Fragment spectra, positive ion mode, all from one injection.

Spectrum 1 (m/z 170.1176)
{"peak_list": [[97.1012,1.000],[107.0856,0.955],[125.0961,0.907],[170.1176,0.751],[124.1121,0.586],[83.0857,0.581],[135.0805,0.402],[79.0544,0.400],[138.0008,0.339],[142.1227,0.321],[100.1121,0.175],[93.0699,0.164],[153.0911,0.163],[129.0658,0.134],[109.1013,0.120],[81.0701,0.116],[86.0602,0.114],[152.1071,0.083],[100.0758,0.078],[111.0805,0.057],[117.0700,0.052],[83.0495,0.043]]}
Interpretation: Ion formula C9H16NO2+; adduct and structure open. May be an in-source fragment. Elutes at 5.6 min.
Peak formulas, by exact mass: 170.1176 C9H16NO2+ (precursor) | 153.0911 C9H13O2+ (loss of NH3) | 152.1071 C9H14NO+ (loss of H2O) | 142.1227 C8H16NO+ (loss of CO) | 135.0805 C9H11O+ (loss of H2O + NH3) | 125.0961 C8H13O+ (loss of CH3NO) | 124.1121 C8H14N+ (loss of CH2O2) | 117.0700 C9H9+ (loss of 2 H2O + NH3) | 111.0805 C7H11O+ (loss of C2H5NO) | 109.1013 C8H13+ (loss of CH3NO2) | 107.0856 C8H11+ (loss of CH5NO2) | 100.1121 C6H14N+ (loss of C3H2O2) | 100.0758 C5H10NO+ (loss of C4H6O) | 97.1012 C7H13+ (loss of C2H3NO2) | 93.0699 C7H9+ (loss of C2H7NO2) | 86.0602 C4H8NO+ (loss of C5H8O) | 83.0857 C6H11+ (loss of C3H5NO2) | 83.0495 C5H7O+ (loss of C4H9NO) | 81.0701 C6H9+ (loss of C3H7NO2) | 79.0544 C6H7+ (loss of C3H9NO2)

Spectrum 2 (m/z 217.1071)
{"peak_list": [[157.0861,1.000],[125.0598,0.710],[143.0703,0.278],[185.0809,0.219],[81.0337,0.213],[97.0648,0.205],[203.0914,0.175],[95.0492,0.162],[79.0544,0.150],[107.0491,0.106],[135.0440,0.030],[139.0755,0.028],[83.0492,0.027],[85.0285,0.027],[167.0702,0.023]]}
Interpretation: Ion formula C10H17O5+; adduct and structure open. Elutes at 5.6 min.
Peak formulas, by exact mass: 203.0914 C9H15O5+ (loss of CH2) | 185.0809 C9H13O4+ (loss of CH4O) | 157.0861 C8H13O3+ (loss of C2H4O2) | 143.0703 C7H11O3+ (loss of C3H6O2) | 125.0598 C7H9O2+ (loss of C3H8O3) | 107.0491 C7H7O+ | 97.0648 C6H9O+ | 95.0492 C6H7O+ | 81.0337 C5H5O+ | 79.0544 C6H7+

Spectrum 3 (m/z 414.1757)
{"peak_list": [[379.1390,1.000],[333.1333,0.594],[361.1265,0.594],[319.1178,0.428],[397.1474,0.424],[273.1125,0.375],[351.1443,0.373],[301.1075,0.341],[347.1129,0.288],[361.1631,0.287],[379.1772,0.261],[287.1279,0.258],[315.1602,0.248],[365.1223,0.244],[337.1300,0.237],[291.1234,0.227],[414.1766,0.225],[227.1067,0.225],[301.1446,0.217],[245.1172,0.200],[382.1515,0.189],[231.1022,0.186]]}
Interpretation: Ion C19H28NO9+, likely [M+NH4]+ of C19H24O9; structure open. Elutes at 4.9 min.
Peak formulas, by exact mass: 414.1766 C19H28NO9+ (precursor) | 379.1390 C19H23O8+ (loss of H2O + NH3) | 365.1223 C18H21O8+ (loss of CH7NO) | 351.1443 C18H23O7+ (loss of CH5NO2) | 347.1129 C18H19O7+ (loss of CH9NO2) | 333.1333 C18H21O6+ (loss of CH7NO3) | 319.1178 C17H19O6+ (loss of C2H9NO3) | 301.1446 C18H21O4+ | 301.1075 C17H17O5+ | 291.1234 C16H19O5+ | 287.1279 C17H19O4+ | 273.1125 C16H17O4+ | 245.1172 C15H17O3+ | 231.1022 C14H15O3+ | 227.1067 C15H15O2+

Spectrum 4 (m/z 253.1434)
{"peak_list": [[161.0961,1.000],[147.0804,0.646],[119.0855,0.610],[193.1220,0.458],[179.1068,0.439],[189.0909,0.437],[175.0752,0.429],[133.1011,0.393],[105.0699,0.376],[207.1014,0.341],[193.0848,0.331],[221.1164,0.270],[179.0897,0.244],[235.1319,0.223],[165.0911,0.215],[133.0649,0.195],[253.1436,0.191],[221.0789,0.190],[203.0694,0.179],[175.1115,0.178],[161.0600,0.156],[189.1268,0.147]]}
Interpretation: Ion formula C14H21O4+; adduct and structure open. Elutes at 5.2 min.
Peak formulas, by exact mass: 253.1436 C14H21O4+ (precursor) | 221.1164 C13H17O3+ (loss of CH4O) | 207.1014 C12H15O3+ (loss of C2H6O) | 193.1220 C12H17O2+ (loss of C2H4O2) | 189.1268 C13H17O+ (loss of CH2O2 + H2O) | 189.0909 C12H13O2+ (loss of C2H8O2) | 179.1068 C11H15O2+ (loss of C3H6O2) | 175.1115 C12H15O+ (loss of C2H6O3) | 175.0752 C11H11O2+ (loss of C3H10O2) | 165.0911 C10H13O2+ (loss of C4H8O2) | 161.0961 C11H13O+ (loss of C3H8O3) | 147.0804 C10H11O+ | 133.1011 C10H13+ | 133.0649 C9H9O+ | 119.0855 C9H11+ | 105.0699 C8H9+

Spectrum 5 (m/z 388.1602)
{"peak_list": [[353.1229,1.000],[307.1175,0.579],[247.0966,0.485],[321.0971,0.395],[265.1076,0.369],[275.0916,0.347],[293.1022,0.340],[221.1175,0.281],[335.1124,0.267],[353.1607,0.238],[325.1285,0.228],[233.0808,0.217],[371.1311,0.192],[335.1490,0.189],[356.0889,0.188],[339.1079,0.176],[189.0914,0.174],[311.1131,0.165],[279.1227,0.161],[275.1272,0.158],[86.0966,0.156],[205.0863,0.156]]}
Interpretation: Ion C17H26NO9+, likely [M+NH4]+ of C17H22O9; structure open. Class: Prenol lipids. Elutes at 5.1 min.
Peak formulas, by exact mass: 353.1229 C17H21O8+ (loss of H2O + NH3) | 339.1079 C16H19O8+ (loss of CH7NO) | 335.1124 C17H19O7+ (loss of 2 H2O + NH3) | 325.1285 C16H21O7+ (loss of CH5NO2) | 321.0971 C16H17O7+ (loss of CH9NO2) | 311.1131 C15H19O7+ (loss of C2H7NO2) | 307.1175 C16H19O6+ (loss of CH7NO3) | 293.1022 C15H17O6+ (loss of C2H9NO3) | 279.1227 C15H19O5+ | 275.1272 C16H19O4+ | 275.0916 C15H15O5+ | 265.1076 C14H17O5+ | 247.0966 C14H15O4+ | 221.1175 C13H17O3+ | 205.0863 C12H13O3+ | 189.0914 C12H13O2+

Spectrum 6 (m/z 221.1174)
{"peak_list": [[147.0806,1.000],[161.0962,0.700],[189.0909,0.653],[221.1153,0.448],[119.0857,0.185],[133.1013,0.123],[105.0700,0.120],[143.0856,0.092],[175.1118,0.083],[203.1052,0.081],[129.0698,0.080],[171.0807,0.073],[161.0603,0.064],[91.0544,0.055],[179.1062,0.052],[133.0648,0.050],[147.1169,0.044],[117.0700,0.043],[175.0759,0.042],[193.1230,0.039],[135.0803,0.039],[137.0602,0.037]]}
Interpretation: Ion formula C13H17O3+; adduct and structure open. Elutes at 5.2 min.
Peak formulas, by exact mass: 221.1153 C13H17O3+ (precursor) | 189.0909 C12H13O2+ (loss of CH4O) | 179.1062 C11H15O2+ (loss of C2H2O) | 175.1118 C12H15O+ (loss of CH2O2) | 175.0759 C11H11O2+ (loss of C2H6O) | 171.0807 C12H11O+ (loss of CH6O2) | 161.0962 C11H13O+ (loss of C2H4O2) | 161.0603 C10H9O2+ (loss of C3H8O) | 147.1169 C11H15+ (loss of C2H2O3) | 147.0806 C10H11O+ (loss of C3H6O2) | 143.0856 C11H11+ (loss of C2H6O3) | 133.1013 C10H13+ (loss of C3H4O3) | 133.0648 C9H9O+ (loss of C4H8O2) | 129.0698 C10H9+ (loss of C3H8O3) | 119.0857 C9H11+ | 117.0700 C9H9+ | 105.0700 C8H9+ | 91.0544 C7H7+

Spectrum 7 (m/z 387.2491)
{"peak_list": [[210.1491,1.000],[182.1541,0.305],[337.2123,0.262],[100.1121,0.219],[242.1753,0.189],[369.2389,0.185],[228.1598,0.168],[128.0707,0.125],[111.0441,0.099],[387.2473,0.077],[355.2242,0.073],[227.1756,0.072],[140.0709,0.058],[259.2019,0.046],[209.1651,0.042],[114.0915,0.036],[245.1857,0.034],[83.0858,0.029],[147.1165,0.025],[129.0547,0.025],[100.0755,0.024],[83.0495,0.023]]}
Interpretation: Ion C19H35N2O6+, likely [M+H]+ of C19H34N2O6; structure open. Elutes at 5.4 min.
Peak formulas, by exact mass: 387.2473 C19H35N2O6+ (precursor) | 369.2389 C19H33N2O5+ (loss of H2O) | 337.2123 C18H29N2O4+ (loss of CH6O2) | 259.2019 C13H27N2O3+ | 242.1753 C13H24NO3+ | 228.1598 C12H22NO3+ | 227.1756 C12H23N2O2+ | 210.1491 C12H20NO2+ | 209.1651 C12H21N2O+ | 182.1541 C11H20NO+ | 140.0709 C7H10NO2+ | 128.0707 C6H10NO2+ | 111.0441 C6H7O2+ | 100.1121 C6H14N+

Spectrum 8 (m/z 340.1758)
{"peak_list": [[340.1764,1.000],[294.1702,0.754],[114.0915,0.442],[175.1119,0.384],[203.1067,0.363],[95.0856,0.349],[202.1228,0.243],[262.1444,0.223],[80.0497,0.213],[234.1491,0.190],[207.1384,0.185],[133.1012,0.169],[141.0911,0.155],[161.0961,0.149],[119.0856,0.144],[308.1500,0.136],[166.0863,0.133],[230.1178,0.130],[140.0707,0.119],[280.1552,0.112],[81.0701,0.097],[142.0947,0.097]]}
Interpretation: Ion formula C17H26NO6+; adduct and structure open. Class: Carboxylic acids and derivatives. Elutes at 5.2 min.
Peak formulas, by exact mass: 340.1764 C17H26NO6+ (precursor) | 308.1500 C16H22NO5+ (loss of CH4O) | 294.1702 C16H24NO4+ (loss of CH2O2) | 280.1552 C15H22NO4+ (loss of C2H4O2) | 262.1444 C15H20NO3+ (loss of C2H6O3) | 234.1491 C14H20NO2+ | 230.1178 C14H16NO2+ | 207.1384 C13H19O2+ | 203.1067 C13H15O2+ | 202.1228 C13H16NO+ | 175.1119 C12H15O+ | 166.0863 C9H12NO2+ | 161.0961 C11H13O+ | 141.0911 C8H13O2+ | 140.0707 C7H10NO2+ | 133.1012 C10H13+ | 119.0856 C9H11+ | 114.0915 C6H12NO+ | 95.0856 C7H11+ | 81.0701 C6H9+ | 80.0497 C5H6N+

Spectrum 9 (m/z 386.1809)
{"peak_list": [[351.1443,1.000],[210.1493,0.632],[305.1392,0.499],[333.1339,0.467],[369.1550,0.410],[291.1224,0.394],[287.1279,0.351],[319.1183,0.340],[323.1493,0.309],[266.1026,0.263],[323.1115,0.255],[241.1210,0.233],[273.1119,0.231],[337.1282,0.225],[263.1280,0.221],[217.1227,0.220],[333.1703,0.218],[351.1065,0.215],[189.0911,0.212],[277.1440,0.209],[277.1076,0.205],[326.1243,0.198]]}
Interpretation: Ion formula C18H28NO8+; adduct and structure open. Elutes at 5.0 min.
Peak formulas, by exact mass: 369.1550 C18H25O8+ (loss of NH3) | 351.1443 C18H23O7+ (loss of H2O + NH3) | 337.1282 C17H21O7+ (loss of CH7NO) | 333.1339 C18H21O6+ (loss of 2 H2O + NH3) | 326.1243 C15H20NO7+ (loss of C3H8O) | 323.1493 C17H23O6+ (loss of CH5NO2) | 319.1183 C17H19O6+ (loss of CH9NO2) | 305.1392 C17H21O5+ (loss of CH7NO3) | 291.1224 C16H19O5+ (loss of C2H9NO3) | 287.1279 C17H19O4+ (loss of CH9NO4) | 277.1440 C16H21O4+ | 277.1076 C15H17O5+ | 273.1119 C16H17O4+ | 266.1026 C13H16NO5+ | 263.1280 C15H19O4+ | 217.1227 C14H17O2+ | 210.1493 C12H20NO2+ | 189.0911 C12H13O2+

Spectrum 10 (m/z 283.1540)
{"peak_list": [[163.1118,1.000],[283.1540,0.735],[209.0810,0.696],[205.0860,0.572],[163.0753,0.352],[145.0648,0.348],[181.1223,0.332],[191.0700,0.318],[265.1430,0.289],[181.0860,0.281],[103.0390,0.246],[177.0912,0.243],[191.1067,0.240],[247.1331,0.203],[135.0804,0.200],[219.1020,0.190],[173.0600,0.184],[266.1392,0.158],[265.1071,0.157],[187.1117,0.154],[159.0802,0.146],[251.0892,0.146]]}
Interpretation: Ion formula C15H23O5+; adduct and structure open. Elutes at 5.1 min.
Peak formulas, by exact mass: 283.1540 C15H23O5+ (precursor) | 265.1430 C15H21O4+ (loss of H2O) | 247.1331 C15H19O3+ (loss of 2 H2O) | 219.1020 C13H15O3+ (loss of C2H8O2) | 209.0810 C11H13O4+ (loss of C4H10O) | 205.0860 C12H13O3+ (loss of C3H10O2) | 191.1067 C12H15O2+ (loss of C3H8O3) | 187.1117 C13H15O+ (loss of C2H8O4) | 181.1223 C11H17O2+ | 181.0860 C10H13O3+ | 177.0912 C11H13O2+ | 163.1118 C11H15O+ | 163.0753 C10H11O2+ | 145.0648 C10H9O+ | 135.0804 C9H11O+ | 103.0390 C4H7O3+

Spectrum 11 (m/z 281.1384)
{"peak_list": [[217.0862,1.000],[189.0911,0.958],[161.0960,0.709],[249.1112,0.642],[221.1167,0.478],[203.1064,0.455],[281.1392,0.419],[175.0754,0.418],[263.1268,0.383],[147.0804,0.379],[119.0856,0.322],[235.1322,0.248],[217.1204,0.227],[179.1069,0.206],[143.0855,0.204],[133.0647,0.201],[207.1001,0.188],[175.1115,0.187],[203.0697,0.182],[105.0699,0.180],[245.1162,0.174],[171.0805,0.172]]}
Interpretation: Ion formula C15H21O5+; adduct and structure open. Elutes at 5.2 min.
Peak formulas, by exact mass: 281.1392 C15H21O5+ (precursor) | 235.1322 C14H19O3+ (loss of CH2O2) | 221.1167 C13H17O3+ (loss of C2H4O2) | 217.0862 C13H13O3+ (loss of C2H8O2) | 203.1064 C13H15O2+ (loss of C2H6O3) | 203.0697 C12H11O3+ (loss of C3H10O2) | 189.0911 C12H13O2+ (loss of C3H8O3) | 179.1069 C11H15O2+ | 175.1115 C12H15O+ | 175.0754 C11H11O2+ | 171.0805 C12H11O+ | 161.0960 C11H13O+ | 147.0804 C10H11O+ | 143.0855 C11H11+ | 133.0647 C9H9O+ | 119.0856 C9H11+ | 105.0699 C8H9+

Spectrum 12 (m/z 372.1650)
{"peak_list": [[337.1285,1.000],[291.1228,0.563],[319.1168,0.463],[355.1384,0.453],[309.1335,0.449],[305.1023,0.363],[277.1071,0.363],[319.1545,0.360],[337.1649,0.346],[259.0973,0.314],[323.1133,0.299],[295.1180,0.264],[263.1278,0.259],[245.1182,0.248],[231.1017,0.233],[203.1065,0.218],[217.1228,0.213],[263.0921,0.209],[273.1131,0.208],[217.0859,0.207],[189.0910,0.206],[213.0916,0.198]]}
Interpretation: Ion formula C17H26NO8+; adduct and structure open. Elutes at 5.0 min.
Peak formulas, by exact mass: 355.1384 C17H23O8+ (loss of NH3) | 337.1285 C17H21O7+ (loss of H2O + NH3) | 323.1133 C16H19O7+ (loss of CH7NO) | 319.1168 C17H19O6+ (loss of 2 H2O + NH3) | 309.1335 C16H21O6+ (loss of CH5NO2) | 305.1023 C16H17O6+ (loss of CH9NO2) | 295.1180 C15H19O6+ (loss of C2H7NO2) | 291.1228 C16H19O5+ (loss of CH7NO3) | 277.1071 C15H17O5+ (loss of C2H9NO3) | 273.1131 C16H17O4+ (loss of CH9NO4) | 263.1278 C15H19O4+ | 263.0921 C14H15O5+ | 259.0973 C15H15O4+ | 245.1182 C15H17O3+ | 231.1017 C14H15O3+ | 217.1228 C14H17O2+ | 213.0916 C14H13O2+ | 203.1065 C13H15O2+ | 189.0910 C12H13O2+

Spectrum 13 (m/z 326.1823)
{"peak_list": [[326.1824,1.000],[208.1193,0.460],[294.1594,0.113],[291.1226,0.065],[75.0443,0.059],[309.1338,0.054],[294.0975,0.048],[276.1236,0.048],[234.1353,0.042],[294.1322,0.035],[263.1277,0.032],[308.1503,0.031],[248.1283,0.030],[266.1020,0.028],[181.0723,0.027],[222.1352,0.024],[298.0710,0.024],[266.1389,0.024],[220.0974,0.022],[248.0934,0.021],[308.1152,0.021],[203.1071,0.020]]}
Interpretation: Unknown. Elutes at 5.2 min.

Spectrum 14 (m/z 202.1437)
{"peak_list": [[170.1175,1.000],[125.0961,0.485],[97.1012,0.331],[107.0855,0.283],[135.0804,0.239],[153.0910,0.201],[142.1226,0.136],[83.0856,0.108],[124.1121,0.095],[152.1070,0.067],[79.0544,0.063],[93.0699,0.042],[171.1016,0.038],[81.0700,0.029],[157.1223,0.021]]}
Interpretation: Ion formula C10H20NO3+; adduct and structure open. Class: Fatty Acyls. Elutes at 5.6 min.
Peak formulas, by exact mass: 170.1175 C9H16NO2+ (loss of CH4O) | 153.0910 C9H13O2+ (loss of CH7NO) | 152.1070 C9H14NO+ (loss of CH6O2) | 142.1226 C8H16NO+ (loss of C2H4O2) | 135.0804 C9H11O+ (loss of CH9NO2) | 125.0961 C8H13O+ (loss of C2H7NO2) | 124.1121 C8H14N+ (loss of C2H6O3) | 107.0855 C8H11+ (loss of C2H9NO3) | 97.1012 C7H13+ | 93.0699 C7H9+ | 83.0856 C6H11+ | 79.0544 C6H7+

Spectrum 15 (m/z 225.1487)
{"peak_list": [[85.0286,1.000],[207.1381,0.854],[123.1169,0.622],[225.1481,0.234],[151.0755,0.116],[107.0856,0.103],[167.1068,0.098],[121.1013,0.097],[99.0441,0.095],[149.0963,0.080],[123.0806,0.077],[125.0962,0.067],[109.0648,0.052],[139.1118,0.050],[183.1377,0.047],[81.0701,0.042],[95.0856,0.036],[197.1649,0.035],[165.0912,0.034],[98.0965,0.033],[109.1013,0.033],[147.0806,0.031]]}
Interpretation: Ion C13H21O3+, likely [M+H]+ of C13H20O3; structure open. Elutes at 5.2 min.
Peak formulas, by exact mass: 225.1481 C13H21O3+ (precursor) | 207.1381 C13H19O2+ (loss of H2O) | 183.1377 C11H19O2+ (loss of C2H2O) | 167.1068 C10H15O2+ (loss of C3H6O) | 151.0755 C9H11O2+ (loss of C4H10O) | 149.0963 C10H13O+ (loss of C3H8O2) | 139.1118 C9H15O+ (loss of C4H6O2) | 125.0962 C8H13O+ | 123.1169 C9H15+ | 123.0806 C8H11O+ | 121.1013 C9H13+ | 109.0648 C7H9O+ | 107.0856 C8H11+ | 99.0441 C5H7O2+ | 85.0286 C4H5O2+ | 81.0701 C6H9+

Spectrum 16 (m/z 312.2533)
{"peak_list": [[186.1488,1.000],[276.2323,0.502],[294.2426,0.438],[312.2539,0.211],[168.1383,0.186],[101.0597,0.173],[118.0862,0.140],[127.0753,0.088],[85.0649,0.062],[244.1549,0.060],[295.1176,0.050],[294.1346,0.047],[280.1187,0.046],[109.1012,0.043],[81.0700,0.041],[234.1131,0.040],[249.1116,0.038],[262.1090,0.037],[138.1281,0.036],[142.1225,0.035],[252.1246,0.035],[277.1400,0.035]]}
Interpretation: Ion C18H34NO3+, likely [M+H]+ of C18H33NO3; structure open. Elutes at 5.1 min.
Peak formulas, by exact mass: 312.2539 C18H34NO3+ (precursor) | 294.2426 C18H32NO2+ (loss of H2O) | 276.2323 C18H30NO+ (loss of 2 H2O) | 186.1488 C10H20NO2+ | 168.1383 C10H18NO+ | 127.0753 C7H11O2+ | 118.0862 C5H12NO2+ | 109.1012 C8H13+ | 101.0597 C5H9O2+ | 85.0649 C5H9O+ | 81.0700 C6H9+

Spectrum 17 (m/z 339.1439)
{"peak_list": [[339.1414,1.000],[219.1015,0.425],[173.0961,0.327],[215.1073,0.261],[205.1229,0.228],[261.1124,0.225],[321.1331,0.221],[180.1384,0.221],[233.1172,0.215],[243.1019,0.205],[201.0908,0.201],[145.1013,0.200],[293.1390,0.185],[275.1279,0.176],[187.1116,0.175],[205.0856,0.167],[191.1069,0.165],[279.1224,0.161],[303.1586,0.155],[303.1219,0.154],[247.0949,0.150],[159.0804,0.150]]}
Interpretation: No annotation. Elutes at 5.5 min.

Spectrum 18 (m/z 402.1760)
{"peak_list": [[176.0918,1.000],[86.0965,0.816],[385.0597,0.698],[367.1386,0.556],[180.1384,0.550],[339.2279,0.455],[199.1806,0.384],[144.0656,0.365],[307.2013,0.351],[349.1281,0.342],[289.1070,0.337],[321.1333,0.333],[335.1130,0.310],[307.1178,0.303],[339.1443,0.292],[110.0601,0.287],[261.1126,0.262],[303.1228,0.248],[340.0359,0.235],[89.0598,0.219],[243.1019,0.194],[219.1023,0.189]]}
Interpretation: Ion formula C18H28NO9+; adduct and structure open. Elutes at 5.1 min.
Peak formulas, by exact mass: 367.1386 C18H23O8+ (loss of H2O + NH3) | 349.1281 C18H21O7+ (loss of 2 H2O + NH3) | 339.1443 C17H23O7+ (loss of CH5NO2) | 335.1130 C17H19O7+ (loss of CH9NO2) | 321.1333 C17H21O6+ (loss of CH7NO3) | 307.1178 C16H19O6+ (loss of C2H9NO3) | 303.1228 C17H19O5+ (loss of CH9NO4) | 289.1070 C16H17O5+ | 261.1126 C15H17O4+ | 243.1019 C15H15O3+ | 219.1023 C13H15O3+ | 180.1384 C11H18NO+ | 176.0918 C7H14NO4+ | 89.0598 C4H9O2+

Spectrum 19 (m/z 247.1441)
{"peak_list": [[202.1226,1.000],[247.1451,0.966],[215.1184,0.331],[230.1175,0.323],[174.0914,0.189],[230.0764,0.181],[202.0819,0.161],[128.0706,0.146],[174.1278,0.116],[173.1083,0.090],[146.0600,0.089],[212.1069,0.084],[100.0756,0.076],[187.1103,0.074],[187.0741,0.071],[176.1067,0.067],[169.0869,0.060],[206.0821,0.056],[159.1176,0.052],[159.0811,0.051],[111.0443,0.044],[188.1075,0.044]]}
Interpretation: Ion formula C14H19N2O2+; adduct and structure open. Elutes at 5.0 min.
Peak formulas, by exact mass: 247.1451 C14H19N2O2+ (precursor) | 230.1175 C14H16NO2+ (loss of NH3) | 215.1184 C13H15N2O+ (loss of CH4O) | 212.1069 C14H14NO+ (loss of H2O + NH3) | 202.1226 C13H16NO+ (loss of CH3NO) | 188.1075 C12H14NO+ (loss of C2H5NO) | 176.1067 C11H14NO+ (loss of C3H5NO) | 174.1278 C12H16N+ (loss of C2H3NO2) | 174.0914 C11H12NO+ (loss of C3H7NO) | 173.1083 C11H13N2+ (loss of C3H6O2) | 159.1176 C12H15+ (loss of C2H4N2O2) | 159.0811 C11H11O+ (loss of C3H8N2O) | 146.0600 C9H8NO+ | 128.0706 C6H10NO2+ | 111.0443 C6H7O2+ | 100.0756 C5H10NO+

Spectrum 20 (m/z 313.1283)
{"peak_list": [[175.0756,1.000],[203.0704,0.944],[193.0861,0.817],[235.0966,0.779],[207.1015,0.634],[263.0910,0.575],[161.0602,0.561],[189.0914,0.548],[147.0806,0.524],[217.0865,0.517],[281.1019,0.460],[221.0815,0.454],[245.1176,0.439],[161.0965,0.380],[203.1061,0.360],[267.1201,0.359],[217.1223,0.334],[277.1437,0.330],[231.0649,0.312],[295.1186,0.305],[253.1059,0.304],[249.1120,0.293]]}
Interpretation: No annotation. Elutes at 5.3 min.

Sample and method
Source given for the study: environmental samples
Mass spectrometer: Q Exactive
Sample: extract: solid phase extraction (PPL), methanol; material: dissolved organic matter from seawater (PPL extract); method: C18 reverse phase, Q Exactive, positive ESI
Project: Lab ETNP 2017 and 2018
Keywords: DOM, marine metabolomes
Repository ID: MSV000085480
